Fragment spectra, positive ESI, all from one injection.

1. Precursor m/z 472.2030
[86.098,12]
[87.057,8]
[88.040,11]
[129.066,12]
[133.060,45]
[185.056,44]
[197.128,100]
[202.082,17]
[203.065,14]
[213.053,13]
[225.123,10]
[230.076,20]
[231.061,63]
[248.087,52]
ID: Ion C19H30N5O9+, likely [M+H]+ of C19H29N5O9; structure open. RT 1.1 min.
Peaks: 87.057 = C3H7N2O+ | 88.040 = C3H6NO2+ | 129.066 = C5H9N2O2+ | 133.060 = C4H9N2O3+ | 185.056 = C7H9N2O4+ | 197.128 = C10H17N2O2+ | 202.082 = C7H12N3O4+ | 213.053 = C8H9N2O5+ | 225.123 = C11H17N2O3+ | 231.061 = C8H11N2O6+ | 248.087 = C8H14N3O6+

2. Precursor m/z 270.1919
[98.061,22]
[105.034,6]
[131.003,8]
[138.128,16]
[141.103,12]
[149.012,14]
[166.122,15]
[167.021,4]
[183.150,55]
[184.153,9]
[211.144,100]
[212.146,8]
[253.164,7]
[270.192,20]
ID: Ion C12H24N5O2+, likely [M+H]+ of C12H23N5O2; structure open. Class: Carboxylic acids and derivatives. RT 0.8 min.
Peaks: 98.061 = C5H8NO+ | 105.034 = C7H5O+ | 138.128 = C9H16N+ | 141.103 = C7H13N2O+ | 183.150 = C10H19N2O+ | 211.144 = C11H19N2O2+ | 270.192 = C12H24N5O2+ (precursor)
Ranked candidates for C12H23N5O2 [M+H]+: cyclo(L-Leu-Arg), CC(C)CC1NC(=O)C(CCCNC(=N)N)NC1=O (0.44) | CCC(C)C1NC(=O)C(CCCNC(=N)N)NC1=O (in silico) (0.07) | not listed (0.49)

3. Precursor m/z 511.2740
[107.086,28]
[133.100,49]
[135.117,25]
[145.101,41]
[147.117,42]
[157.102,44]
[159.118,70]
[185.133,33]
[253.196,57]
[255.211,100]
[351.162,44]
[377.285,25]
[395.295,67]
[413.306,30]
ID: Best ion formula, uncertain: C27H43O7S+. RT 4.5 min.
Peaks: 107.086 = C8H11+ | 133.100 = C10H13+ | 135.117 = C10H15+ | 145.101 = C11H13+ | 147.117 = C11H15+ | 157.102 = C12H13+ | 159.118 = C12H15+ | 185.133 = C14H17+ | 253.196 = C19H25+ | 255.211 = C19H27+ | 351.162 = C19H27O4S+ | 413.306 = C27H41O3+

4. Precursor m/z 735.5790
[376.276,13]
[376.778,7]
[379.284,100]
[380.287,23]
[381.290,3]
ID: The ion is C42H80NaO8+. Class: Glycerolipids. RT 8.1 min.

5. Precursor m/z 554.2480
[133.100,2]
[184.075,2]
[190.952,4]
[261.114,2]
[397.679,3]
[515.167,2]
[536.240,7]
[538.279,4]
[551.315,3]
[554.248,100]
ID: Unknown. RT 4.4 min.

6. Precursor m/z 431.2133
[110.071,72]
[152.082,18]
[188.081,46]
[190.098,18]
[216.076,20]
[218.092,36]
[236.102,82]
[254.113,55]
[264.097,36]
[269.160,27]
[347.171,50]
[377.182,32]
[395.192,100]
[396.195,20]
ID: Ion C18H31N4O8+, likely [M+H]+ of C18H30N4O8; structure open. Class: Carboxylic acids and derivatives. RT 0.4 min.
Peaks: 110.071 = C5H8N3+ | 152.082 = C7H10N3O+ | 188.081 = C10H10N3O+ | 190.098 = C10H12N3O+ | 218.092 = C11H12N3O2+ | 236.102 = C11H14N3O3+ | 254.113 = C11H16N3O4+ | 377.182 = C18H25N4O5+ | 395.192 = C18H27N4O6+

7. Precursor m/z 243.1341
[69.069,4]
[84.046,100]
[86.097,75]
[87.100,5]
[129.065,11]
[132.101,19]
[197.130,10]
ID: The ion is C11H19N2O4+. Class: Carboxylic acids and derivatives. RT 2.4 min.
Peaks: 84.046 = C4H6NO+ | 86.097 = C5H12N+ | 129.065 = C5H9N2O2+ | 197.130 = C10H17N2O2+

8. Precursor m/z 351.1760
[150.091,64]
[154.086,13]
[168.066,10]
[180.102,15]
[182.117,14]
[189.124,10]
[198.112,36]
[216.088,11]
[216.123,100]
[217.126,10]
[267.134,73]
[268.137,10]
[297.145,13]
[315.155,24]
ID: Ion C14H27N2O8+, likely [M+H]+ of C14H26N2O8; structure open. RT 0.3 min.
Peaks: 150.091 = C9H12NO+ | 154.086 = C8H12NO2+ | 168.066 = C8H10NO3+ | 180.102 = C10H14NO2+ | 182.117 = C10H16NO2+ | 189.124 = C8H17N2O3+ | 198.112 = C10H16NO3+ | 216.088 = C9H14NO5+ | 216.123 = C10H18NO4+ | 267.134 = C13H19N2O4+ | 297.145 = C14H21N2O5+ | 315.155 = C14H23N2O6+

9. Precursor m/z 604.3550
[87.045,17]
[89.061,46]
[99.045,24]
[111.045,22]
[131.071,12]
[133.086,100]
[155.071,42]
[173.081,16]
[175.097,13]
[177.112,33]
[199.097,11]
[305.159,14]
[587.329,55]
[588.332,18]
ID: Ion C26H54NO14+, likely [M+NH4]+ of C26H50O14; structure open. RT 3.3 min.
Peaks: 87.045 = C4H7O2+ | 89.061 = C4H9O2+ | 99.045 = C5H7O2+ | 111.045 = C6H7O2+ | 131.071 = C6H11O3+ | 133.086 = C6H13O3+ | 155.071 = C8H11O3+ | 173.081 = C8H13O4+ | 175.097 = C8H15O4+ | 177.112 = C8H17O4+ | 199.097 = C10H15O4+ | 305.159 = C14H25O7+ | 587.329 = C26H51O14+

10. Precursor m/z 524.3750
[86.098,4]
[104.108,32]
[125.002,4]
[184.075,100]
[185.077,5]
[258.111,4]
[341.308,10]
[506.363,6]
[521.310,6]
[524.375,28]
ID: Fragments are those of a lysophosphatidylcholine. Mass fits LPC 18:0, C26H54NO7P, as [M+H]+. RT 7.2 min.
Peaks: 104.108 = C5H14NO+ | 184.075 = C5H15NO4P+ | 258.111 = C8H21NO6P+ | 341.308 = C21H41O3+ | 506.363 = C26H53NO6P+ | 524.375 = C26H55NO7P+ (precursor)

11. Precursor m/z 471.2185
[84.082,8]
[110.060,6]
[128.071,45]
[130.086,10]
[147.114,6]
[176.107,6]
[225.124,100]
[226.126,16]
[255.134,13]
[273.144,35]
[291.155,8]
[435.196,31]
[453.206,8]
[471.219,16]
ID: The ion is C18H35N2O12+. RT 0.2 min.
Peaks: 84.082 = C5H10N+ | 110.060 = C6H8NO+ | 128.071 = C6H10NO2+ | 130.086 = C6H12NO2+ | 147.114 = C6H15N2O2+ | 176.107 = C11H14NO+ | 225.124 = C11H17N2O3+ | 255.134 = C12H19N2O4+ | 273.144 = C12H21N2O5+ | 291.155 = C12H23N2O6+ | 435.196 = C18H31N2O10+ | 453.206 = C18H33N2O11+ | 471.219 = C18H35N2O12+ (precursor)

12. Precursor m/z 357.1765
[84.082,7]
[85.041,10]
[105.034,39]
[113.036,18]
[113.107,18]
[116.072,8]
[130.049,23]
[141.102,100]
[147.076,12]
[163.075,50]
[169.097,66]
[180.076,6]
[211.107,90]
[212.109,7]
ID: Ion C15H25N4O6+, likely [M+H]+ of C15H24N4O6; structure open. Class: Carboxylic acids and derivatives. RT 0.8 min.
Peaks: 84.082 = C5H10N+ | 85.041 = C3H5N2O+ | 105.034 = C7H5O+ | 113.036 = C4H5N2O2+ | 113.107 = C6H13N2+ | 130.049 = C5H8NO3+ | 141.102 = C7H13N2O+ | 147.076 = C5H11N2O3+ | 163.075 = C10H11O2+ | 169.097 = C8H13N2O2+ | 211.107 = C10H15N2O3+
Ranked candidates for C15H24N4O6 [M+H]+: CC(C)CC1NC(=O)C(CC(=O)NC(CCC(N)=O)C(=O)O)NC1=O (in silico) (0.15) | not listed (0.85)

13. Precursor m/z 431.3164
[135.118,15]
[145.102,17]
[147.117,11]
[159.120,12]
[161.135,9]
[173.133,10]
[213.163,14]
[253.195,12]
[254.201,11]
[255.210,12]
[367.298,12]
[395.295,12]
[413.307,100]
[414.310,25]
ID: The ion is C27H43O4+. Class: Steroids and steroid derivatives. RT 5.5 min.
Peaks: 135.118 = C10H15+ | 145.102 = C11H13+ | 147.117 = C11H15+ | 173.133 = C13H17+ | 213.163 = C16H21+ | 253.195 = C19H25+ | 255.210 = C19H27+ | 367.298 = C26H39O+ | 395.295 = C27H39O2+ | 413.307 = C27H41O3+

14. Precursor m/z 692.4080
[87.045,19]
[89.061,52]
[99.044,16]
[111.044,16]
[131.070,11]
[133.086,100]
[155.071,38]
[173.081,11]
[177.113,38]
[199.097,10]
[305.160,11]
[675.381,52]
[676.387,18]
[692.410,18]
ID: Ion C30H62NO16+, likely [M+NH4]+ of C30H58O16; structure open. RT 3.4 min.
Peaks: 87.045 = C4H7O2+ | 89.061 = C4H9O2+ | 99.044 = C5H7O2+ | 111.044 = C6H7O2+ | 131.070 = C6H11O3+ | 133.086 = C6H13O3+ | 155.071 = C8H11O3+ | 173.081 = C8H13O4+ | 177.113 = C8H17O4+ | 199.097 = C10H15O4+ | 305.160 = C14H25O7+ | 675.381 = C30H59O16+ | 692.410 = C30H62NO16+ (precursor)
Ranked candidates for C30H58O16 [M+NH4]+: OCCOCCOCCOCCOCCOCCOC1COC2C(OCCOCCOCCOCCOCCOCCO)COC12 (in silico) (0.08) | O=C(O)CCCCC(=O)OCCOCCOCCOCCOCCOCCOCCOCCOCCOCCOCCOCCO (0.04) | O=C(CCCCC(=O)OCCOCCOCCOCCOCCOCCO)OCCOCCOCCOCCOCCOCCO (in silico) (0.03) | not listed (0.85)

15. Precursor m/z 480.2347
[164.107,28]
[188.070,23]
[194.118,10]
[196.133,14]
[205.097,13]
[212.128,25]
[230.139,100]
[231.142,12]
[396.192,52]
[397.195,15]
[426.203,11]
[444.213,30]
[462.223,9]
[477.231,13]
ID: Ion C23H34N3O8+, likely [M+H]+ of C23H33N3O8; structure open. Class: Carboxylic acids and derivatives. RT 2.9 min.
Peaks: 164.107 = C10H14NO+ | 188.070 = C11H10NO2+ | 194.118 = C11H16NO2+ | 196.133 = C11H18NO2+ | 205.097 = C11H13N2O2+ | 212.128 = C11H18NO3+ | 230.139 = C11H20NO4+ | 396.192 = C22H26N3O4+ | 426.203 = C23H28N3O5+ | 444.213 = C23H30N3O6+ | 462.223 = C23H32N3O7+
Ranked candidates for C23H33N3O8 [M+H]+: CC(C)CC(NCC(=O)C(O)C(O)C(O)CO)C(=O)NC(Cc1c[nH]c2ccccc12)C(=O)O (in silico) (0.15) | CCC(C)C(NCC(=O)C(O)C(O)C(O)CO)C(=O)NC(Cc1c[nH]c2ccccc12)C(=O)O (in silico) (0.04) | not listed (0.81)

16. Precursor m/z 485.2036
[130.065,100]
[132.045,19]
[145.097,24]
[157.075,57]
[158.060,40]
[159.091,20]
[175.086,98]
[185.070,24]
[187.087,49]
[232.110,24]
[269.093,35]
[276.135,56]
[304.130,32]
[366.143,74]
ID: Ion C24H29N4O7+, likely [M+H]+ of C24H28N4O7; structure open. RT 2.9 min.
Peaks: 130.065 = C9H8N+ | 132.045 = C8H6NO+ | 145.097 = C6H13N2O2+ | 157.075 = C10H9N2+ | 158.060 = C10H8NO+ | 159.091 = C10H11N2+ | 175.086 = C10H11N2O+ | 185.070 = C11H9N2O+ | 187.087 = C11H11N2O+ | 232.110 = C12H14N3O2+ | 269.093 = C15H13N2O3+ | 276.135 = C14H18N3O3+ | 304.130 = C15H18N3O4+

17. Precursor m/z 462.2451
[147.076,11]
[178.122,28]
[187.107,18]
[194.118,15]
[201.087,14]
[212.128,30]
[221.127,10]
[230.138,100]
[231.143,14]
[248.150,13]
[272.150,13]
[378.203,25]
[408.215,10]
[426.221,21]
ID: Ion C20H36N3O9+, likely [M+H]+ of C20H35N3O9; structure open. Class: Carboxylic acids and derivatives. RT 0.9 min.
Peaks: 147.076 = C5H11N2O3+ | 178.122 = C11H16NO+ | 194.118 = C11H16NO2+ | 201.087 = C8H13N2O4+ | 212.128 = C11H18NO3+ | 230.138 = C11H20NO4+ | 248.150 = C11H22NO5+ | 272.150 = C13H22NO5+ | 378.203 = C19H28N3O5+ | 408.215 = C20H30N3O6+
Ranked candidates for C20H35N3O9 [M+H]+: CCC(C)C(NCC(=O)C(O)C(O)C(O)CO)C(=O)N1CCCC1C(=O)NC(C)C(=O)O (in silico) (0.09) | CC(C)CC(NCC(=O)C(O)C(O)C(O)CO)C(=O)N1CCCC1C(=O)NC(C)C(=O)O (in silico) (0.09) | not listed (0.82)

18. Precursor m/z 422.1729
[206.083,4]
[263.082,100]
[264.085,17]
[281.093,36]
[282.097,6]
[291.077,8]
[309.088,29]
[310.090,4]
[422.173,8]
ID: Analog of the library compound (CC(C)CC(NC(=O)c1cc(-c2ccccn2)nc2ccccc12)C(=O)O); mass difference +58.0055, +C2H2O2. 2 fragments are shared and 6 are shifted. That gives C23H23N3O5 ([M+H]+). The link is tentative. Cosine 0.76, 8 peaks. RT 5.4 min.
Peaks: 206.083 = C11H12NO3+ | 263.082 = C16H11N2O2+ | 281.093 = C16H13N2O3+ | 291.077 = C17H11N2O3+ | 309.088 = C17H13N2O4+ | 422.173 = C23H24N3O5+ (precursor)

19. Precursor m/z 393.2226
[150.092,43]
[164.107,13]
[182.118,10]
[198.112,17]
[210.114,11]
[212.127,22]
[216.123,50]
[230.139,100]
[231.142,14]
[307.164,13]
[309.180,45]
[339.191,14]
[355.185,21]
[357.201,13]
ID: Ion C17H33N2O8+, likely [M+H]+ of C17H32N2O8; structure open. Class: Carboxylic acids and derivatives. RT 1.6 min.
Peaks: 150.092 = C9H12NO+ | 164.107 = C10H14NO+ | 182.118 = C10H16NO2+ | 198.112 = C10H16NO3+ | 210.114 = C11H16NO3+ | 212.127 = C11H18NO3+ | 216.123 = C10H18NO4+ | 230.139 = C11H20NO4+ | 307.164 = C16H23N2O4+ | 309.180 = C16H25N2O4+ | 357.201 = C17H29N2O6+

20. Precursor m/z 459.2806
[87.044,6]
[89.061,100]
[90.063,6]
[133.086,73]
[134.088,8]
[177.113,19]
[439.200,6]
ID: The ion is C20H43O11+. Class: Organooxygen compounds. RT 3.1 min.
Peaks: 87.044 = C4H7O2+ | 89.061 = C4H9O2+ | 133.086 = C6H13O3+ | 177.113 = C8H17O4+

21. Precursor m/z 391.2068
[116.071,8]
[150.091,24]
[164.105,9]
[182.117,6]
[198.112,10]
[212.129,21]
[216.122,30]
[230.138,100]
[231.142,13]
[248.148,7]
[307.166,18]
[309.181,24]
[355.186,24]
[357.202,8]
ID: Ion C17H31N2O8+, likely [M+H]+ of C17H30N2O8; structure open. Class: Carboxylic acids and derivatives. RT 1.6 min.
Peaks: 116.071 = C5H10NO2+ | 150.091 = C9H12NO+ | 182.117 = C10H16NO2+ | 198.112 = C10H16NO3+ | 212.129 = C11H18NO3+ | 216.122 = C10H18NO4+ | 230.138 = C11H20NO4+ | 307.166 = C16H23N2O4+ | 309.181 = C16H25N2O4+ | 355.186 = C17H27N2O6+
Ranked candidates for C17H30N2O8 [M+H]+: CC(C)CC(NCC(=O)C(O)C(O)C(O)CO)C(=O)N1CCCC1C(=O)O (in silico) (0.12) | CCC(C)C(NCC(=O)C(O)C(O)C(O)CO)C(=O)N1CCCC1C(=O)O (in silico) (0.04) | not listed (0.84)

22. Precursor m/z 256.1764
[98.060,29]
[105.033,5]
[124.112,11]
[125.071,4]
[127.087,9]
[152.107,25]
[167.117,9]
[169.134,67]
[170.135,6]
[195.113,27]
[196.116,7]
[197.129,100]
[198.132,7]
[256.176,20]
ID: Ion C11H22N5O2+, likely [M+H]+ of C11H21N5O2; structure open. Class: Carboxylic acids and derivatives. RT 0.4 min.
Peaks: 98.060 = C5H8NO+ | 105.033 = C7H5O+ | 124.112 = C8H14N+ | 125.071 = C6H9N2O+ | 127.087 = C6H11N2O+ | 152.107 = C9H14NO+ | 169.134 = C9H17N2O+ | 195.113 = C10H15N2O2+ | 197.129 = C10H17N2O2+ | 256.176 = C11H22N5O2+ (precursor)
Ranked candidates for C11H21N5O2 [M+H]+: CC(C)C1NC(=O)C(CCCNC(=N)N)NC1=O (in silico) (0.17) | not listed (0.83)

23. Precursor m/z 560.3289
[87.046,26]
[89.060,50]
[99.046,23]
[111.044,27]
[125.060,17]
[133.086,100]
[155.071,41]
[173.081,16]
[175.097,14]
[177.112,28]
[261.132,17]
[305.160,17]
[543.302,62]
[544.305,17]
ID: Ion C24H50NO13+, likely [M+NH4]+ of C24H46O13; structure open. RT 3.2 min.
Peaks: 87.046 = C4H7O2+ | 89.060 = C4H9O2+ | 99.046 = C5H7O2+ | 111.044 = C6H7O2+ | 125.060 = C7H9O2+ | 133.086 = C6H13O3+ | 155.071 = C8H11O3+ | 173.081 = C8H13O4+ | 175.097 = C8H15O4+ | 177.112 = C8H17O4+ | 261.132 = C12H21O6+ | 305.160 = C14H25O7+ | 543.302 = C24H47O13+

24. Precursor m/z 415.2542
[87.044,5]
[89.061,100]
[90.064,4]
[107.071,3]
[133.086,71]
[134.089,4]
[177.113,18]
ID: The ion is C18H39O10+. Class: Organooxygen compounds. RT 3.0 min.
Peaks: 87.044 = C4H7O2+ | 89.061 = C4H9O2+ | 133.086 = C6H13O3+ | 177.113 = C8H17O4+

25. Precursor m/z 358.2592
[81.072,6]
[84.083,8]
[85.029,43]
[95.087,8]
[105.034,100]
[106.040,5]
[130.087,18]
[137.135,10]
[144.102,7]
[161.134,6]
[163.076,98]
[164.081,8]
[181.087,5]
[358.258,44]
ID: Level 3: CAR 12:1;O | C19H35NO5 | [M+H]+. RT 4.2 min.
Peaks: 85.029 = C4H5O2+ | 95.087 = C7H11+ | 105.034 = C7H5O+ | 130.087 = C6H12NO2+ | 144.102 = C7H14NO2+ | 161.134 = C12H17+ | 163.076 = C10H11O2+ | 181.087 = C10H13O3+ | 358.258 = C19H36NO5+ (precursor)

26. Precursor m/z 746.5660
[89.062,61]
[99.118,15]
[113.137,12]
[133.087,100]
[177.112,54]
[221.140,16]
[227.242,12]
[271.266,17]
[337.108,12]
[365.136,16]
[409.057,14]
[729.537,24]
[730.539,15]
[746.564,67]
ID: Ion C37H80NO13+, likely [M+NH4]+ of C37H76O13; structure open. Class: Organooxygen compounds. RT 7.3 min.
Peaks: 99.118 = C7H15+ | 133.087 = C6H13O3+ | 177.112 = C8H17O4+ | 221.140 = C10H21O5+ | 271.266 = C17H35O2+ | 729.537 = C37H77O13+ | 730.539 = C36H76NO13+ | 746.564 = C37H80NO13+ (precursor)
Ranked candidates for C37H76O13 [M+NH4]+: CCCCCCCCCCCCCOCCOCCOCCOCCOCCOCCOCCOCCOCCOCCOCCOCCO (0.34) | CC(C)CCCCCCCCCCOCCOCCOCCOCCOCCOCCOCCOCCOCCOCCOCCOCCO (0.06) | not listed (0.60)

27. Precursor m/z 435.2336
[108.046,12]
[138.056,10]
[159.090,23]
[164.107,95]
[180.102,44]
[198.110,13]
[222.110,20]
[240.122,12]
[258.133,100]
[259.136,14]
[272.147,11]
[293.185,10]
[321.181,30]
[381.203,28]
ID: Ion C19H35N2O9+, likely [M+H]+ of C19H34N2O9; structure open. RT 2.9 min.
Peaks: 138.056 = C7H8NO2+ | 164.107 = C10H14NO+ | 180.102 = C10H14NO2+ | 240.122 = C12H18NO4+ | 258.133 = C12H20NO5+ | 321.181 = C17H25N2O4+ | 381.203 = C19H29N2O6+

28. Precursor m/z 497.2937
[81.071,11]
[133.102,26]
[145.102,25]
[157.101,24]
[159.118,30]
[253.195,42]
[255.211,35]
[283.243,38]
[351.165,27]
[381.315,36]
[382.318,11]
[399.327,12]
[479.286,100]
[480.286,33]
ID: The ion is C27H45O6S+. Class: Steroids and steroid derivatives. RT 4.5 min.
Peaks: 81.071 = C6H9+ | 133.102 = C10H13+ | 145.102 = C11H13+ | 157.101 = C12H13+ | 159.118 = C12H15+ | 253.195 = C19H25+ | 255.211 = C19H27+ | 283.243 = C21H31+ | 351.165 = C19H27O4S+ | 399.327 = C27H43O2+ | 479.286 = C27H43O5S+

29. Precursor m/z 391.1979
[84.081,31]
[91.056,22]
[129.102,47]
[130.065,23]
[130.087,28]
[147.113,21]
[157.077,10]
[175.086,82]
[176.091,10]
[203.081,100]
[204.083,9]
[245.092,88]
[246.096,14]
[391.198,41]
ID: Ion C19H27N4O5+, likely [M+H]+ of C19H26N4O5; structure open. Class: Carboxylic acids and derivatives. RT 0.7 min.
Peaks: 84.081 = C5H10N+ | 91.056 = C7H7+ | 129.102 = C6H13N2O+ | 130.065 = C9H8N+ | 130.087 = C6H12NO2+ | 147.113 = C6H15N2O2+ | 157.077 = C10H9N2+ | 175.086 = C10H11N2O+ | 203.081 = C11H11N2O2+ | 245.092 = C13H13N2O3+ | 391.198 = C19H27N4O5+ (precursor)
Ranked candidates for C19H26N4O5 [M+H]+: NCCCCC(NC(=O)CC1NC(=O)C(Cc2ccccc2)NC1=O)C(=O)O (in silico) (0.19) | not listed (0.81)

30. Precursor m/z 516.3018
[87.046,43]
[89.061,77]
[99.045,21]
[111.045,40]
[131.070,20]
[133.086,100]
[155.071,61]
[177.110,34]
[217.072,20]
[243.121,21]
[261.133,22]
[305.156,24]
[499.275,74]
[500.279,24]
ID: Ion C22H46NO12+, likely [M+NH4]+ of C22H42O12; structure open. RT 3.1 min.
Peaks: 89.061 = C4H9O2+ | 99.045 = C5H7O2+ | 111.045 = C6H7O2+ | 131.070 = C6H11O3+ | 133.086 = C6H13O3+ | 155.071 = C8H11O3+ | 217.072 = C9H13O6+ | 261.133 = C12H21O6+ | 499.275 = C22H43O12+
Ranked candidates for C22H42O12 [M+NH4]+: OCCOCCOCCOCCOC1COC2C(OCCOCCOCCOCCO)COC12 (0.35) | O=C(CCCCC(=O)OCCOCCOCCOCCO)OCCOCCOCCOCCO (0.16) | not listed (0.49)

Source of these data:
Sample origin: Homo sapiens
Instrument: maXis
Preparation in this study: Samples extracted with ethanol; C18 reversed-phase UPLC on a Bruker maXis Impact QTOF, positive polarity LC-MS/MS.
Method: C18 RP-UPLC maXis Impact positive mode
Material: feces
Clinical group: healthy late preterm infant
Repository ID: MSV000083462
